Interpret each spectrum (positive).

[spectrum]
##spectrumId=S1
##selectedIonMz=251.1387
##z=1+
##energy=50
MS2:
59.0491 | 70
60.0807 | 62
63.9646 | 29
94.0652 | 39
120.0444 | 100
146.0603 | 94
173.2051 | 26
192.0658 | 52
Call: Peaks explained: 146.0603 C9H8NO+, 120.0444 C7H6NO+, 60.0807 C3H10N+, 59.0491 C3H7O+. Ion formula C13H19N2O3+; adduct and structure open. RT = 2.7 min

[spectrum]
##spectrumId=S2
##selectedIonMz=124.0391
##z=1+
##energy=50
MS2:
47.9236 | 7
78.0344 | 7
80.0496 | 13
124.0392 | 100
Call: Main product ions: 80.0496 C5H6N+, 78.0344 C5H4N+. Ion formula C6H6NO2+; adduct and structure open. Possibly formed in the source. RT = 2.7 min

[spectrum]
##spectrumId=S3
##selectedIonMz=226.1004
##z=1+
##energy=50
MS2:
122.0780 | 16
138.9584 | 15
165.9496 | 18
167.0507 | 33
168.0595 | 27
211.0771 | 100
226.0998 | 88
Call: Ion C10H16N3OS+, likely [M+H]+ of C10H15N3OS; structure open. RT = 2.8 min

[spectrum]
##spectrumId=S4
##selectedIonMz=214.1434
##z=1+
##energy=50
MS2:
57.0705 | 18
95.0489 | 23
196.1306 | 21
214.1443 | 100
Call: Assigned ions: 95.0489 C6H7O+, 57.0705 C4H9+. Ion formula C11H20NO3+; adduct and structure open. RT = 3.9 min

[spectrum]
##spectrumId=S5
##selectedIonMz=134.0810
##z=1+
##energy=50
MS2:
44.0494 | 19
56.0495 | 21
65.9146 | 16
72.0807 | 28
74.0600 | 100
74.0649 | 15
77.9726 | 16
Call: Fragment formulas: 74.0600 C3H8NO+, 72.0807 C4H10N+, 56.0495 C3H6N+, 44.0494 C2H6N+. Ion C5H12NO3+, likely [M+H]+ of C5H11NO3; structure open. RT = 4.4 min

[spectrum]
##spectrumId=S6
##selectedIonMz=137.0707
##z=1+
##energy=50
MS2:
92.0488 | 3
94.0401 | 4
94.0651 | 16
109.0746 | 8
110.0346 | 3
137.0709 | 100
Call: Fragments: 94.0651 C6H8N+, 92.0488 C6H6N+. Ion formula C7H9N2O+; adduct and structure open. RT = 4.9 min

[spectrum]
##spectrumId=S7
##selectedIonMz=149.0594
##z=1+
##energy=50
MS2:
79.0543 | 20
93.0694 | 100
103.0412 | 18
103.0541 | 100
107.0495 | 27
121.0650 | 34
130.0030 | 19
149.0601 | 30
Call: Fragment formulas: 103.0541 C8H7+, 93.0694 C7H9+. Ion formula C9H9O2+; adduct and structure open. RT = 4.9 min

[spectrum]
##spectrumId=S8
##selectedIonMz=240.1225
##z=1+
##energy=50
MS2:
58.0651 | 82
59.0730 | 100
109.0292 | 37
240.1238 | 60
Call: Ion formula C12H18NO4+; adduct and structure open. RT = 5.1 min

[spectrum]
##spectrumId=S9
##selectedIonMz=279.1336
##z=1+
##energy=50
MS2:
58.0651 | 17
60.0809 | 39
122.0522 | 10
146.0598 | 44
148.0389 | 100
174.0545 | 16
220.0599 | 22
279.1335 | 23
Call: Main product ions: 220.0599 C11H10NO4+, 174.0545 C10H8NO2+, 148.0389 C8H6NO2+, 146.0598 C9H8NO+, 60.0809 C3H10N+, 58.0651 C3H8N+. Tentative composition C14H19N2O4+. RT = 5.6 min

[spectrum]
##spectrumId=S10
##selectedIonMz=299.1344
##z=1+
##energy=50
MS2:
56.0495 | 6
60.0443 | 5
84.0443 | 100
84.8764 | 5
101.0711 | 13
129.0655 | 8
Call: Main product ions: 129.0655 C5H9N2O2+, 101.0711 C4H9N2O+, 84.0443 C4H6NO+. Ion formula C12H19N4O5+; adduct and structure open. RT = 6.0 min

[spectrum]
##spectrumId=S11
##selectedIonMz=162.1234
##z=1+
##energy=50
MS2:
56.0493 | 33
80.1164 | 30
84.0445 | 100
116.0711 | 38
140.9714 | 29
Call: Fragment formulas: 116.0711 C5H10NO2+, 84.0445 C4H6NO+, 56.0493 C3H6N+. Ion formula C6H16N3O2+; adduct and structure open. RT = 6.2 min

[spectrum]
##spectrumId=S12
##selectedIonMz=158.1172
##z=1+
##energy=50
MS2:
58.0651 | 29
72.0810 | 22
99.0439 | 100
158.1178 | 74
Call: Assigned ions: 99.0439 C5H7O2+, 72.0810 C4H10N+, 58.0651 C3H8N+. Ion formula C8H16NO2+; adduct and structure open. RT = 6.6 min.
Ranked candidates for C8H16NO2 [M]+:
- trimethyl-[(5-oxooxolan-2-yl)methyl]azanium, C[N+](C)(C)CC1CCC(=O)O1: 0.11
- trimethyl(2-prop-2-enoyloxyethyl)azanium, C=CC(=O)OCC[N+](C)(C)C: 0.04
- something else: 0.85

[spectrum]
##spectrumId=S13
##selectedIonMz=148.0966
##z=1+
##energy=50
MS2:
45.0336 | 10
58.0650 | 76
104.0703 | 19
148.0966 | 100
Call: Fragments: 104.0703 C4H10NO2+, 58.0650 C3H8N+. Ion formula C6H14NO3+; adduct and structure open. RT = 6.8 min

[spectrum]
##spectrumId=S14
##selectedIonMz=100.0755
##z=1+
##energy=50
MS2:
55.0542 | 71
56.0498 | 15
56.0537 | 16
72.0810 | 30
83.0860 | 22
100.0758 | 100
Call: Main product ions: 72.0810 C4H10N+, 56.0498 C3H6N+, 55.0542 C4H7+. Ion formula C5H10NO+; adduct and structure open. RT = 7.0 min.
Ranked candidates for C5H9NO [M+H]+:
- alpha-Valerolactam, CCCC1NC1=O: 0.15
- something else: 0.85

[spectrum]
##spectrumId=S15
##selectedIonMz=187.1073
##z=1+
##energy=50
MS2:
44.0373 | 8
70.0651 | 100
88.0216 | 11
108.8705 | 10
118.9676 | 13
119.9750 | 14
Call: Ion C8H15N2O3+, likely [M+H]+ of C8H14N2O3; structure open. RT = 8.2 min.
Ranked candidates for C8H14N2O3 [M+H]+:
- H-pro-ala-oh, CC(NC(=O)C1CCCN1)C(=O)O: 0.30
- Alanyl-proline, CC(N)C(=O)N1CCCC1C(=O)O: 0.04
- something else: 0.66

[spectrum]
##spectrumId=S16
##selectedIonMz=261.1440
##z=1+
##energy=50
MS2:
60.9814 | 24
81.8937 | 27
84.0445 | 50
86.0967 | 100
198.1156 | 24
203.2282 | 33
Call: Main product ions: 86.0967 C5H12N+, 84.0445 C4H6NO+. Ion C11H21N2O5+, likely [M+H]+ of C11H20N2O5; structure open. Class: Carboxylic acids and derivatives. RT = 8.2 min.
Ranked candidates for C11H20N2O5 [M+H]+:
- gamma-Glutamylleucine, CC(C)CC(NC(=O)CCC(N)C(=O)O)C(=O)O: 0.30
- gamma-Glu-Ile, CCC(C)C(NC(=O)CCC(N)C(=O)O)C(=O)O: 0.12
- Glu-Leu, CC(C)CC(NC(=O)C(N)CCC(=O)O)C(=O)O: 0.09
- something else: 0.49

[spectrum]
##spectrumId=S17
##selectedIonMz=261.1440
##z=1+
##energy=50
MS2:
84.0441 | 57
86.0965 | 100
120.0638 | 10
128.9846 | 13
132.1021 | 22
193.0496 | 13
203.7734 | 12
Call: Main product ions: 132.1021 C6H14NO2+, 86.0965 C5H12N+, 84.0441 C4H6NO+. Ion C11H21N2O5+, likely [M+H]+ of C11H20N2O5; structure open. Class: Carboxylic acids and derivatives. RT = 8.7 min.
Ranked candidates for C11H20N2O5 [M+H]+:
- gamma-Glutamylleucine, CC(C)CC(NC(=O)CCC(N)C(=O)O)C(=O)O: 0.19
- gamma-Glu-Ile, CCC(C)C(NC(=O)CCC(N)C(=O)O)C(=O)O: 0.11
- Glu-Leu, CC(C)CC(NC(=O)C(N)CCC(=O)O)C(=O)O: 0.09
- something else: 0.61

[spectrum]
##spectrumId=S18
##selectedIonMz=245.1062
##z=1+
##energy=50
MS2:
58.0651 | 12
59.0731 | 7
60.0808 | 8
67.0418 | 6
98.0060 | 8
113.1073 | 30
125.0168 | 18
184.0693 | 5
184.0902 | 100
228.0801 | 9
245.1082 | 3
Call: Fragment formulas: 184.0902 C8H14N3S+, 113.1073 C6H13N2+. Ion formula C9H17N4O2S+; adduct and structure open. RT = 8.8 min

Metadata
Mass spectrometer: Thermo Orbitrap Exploris 240
Sample: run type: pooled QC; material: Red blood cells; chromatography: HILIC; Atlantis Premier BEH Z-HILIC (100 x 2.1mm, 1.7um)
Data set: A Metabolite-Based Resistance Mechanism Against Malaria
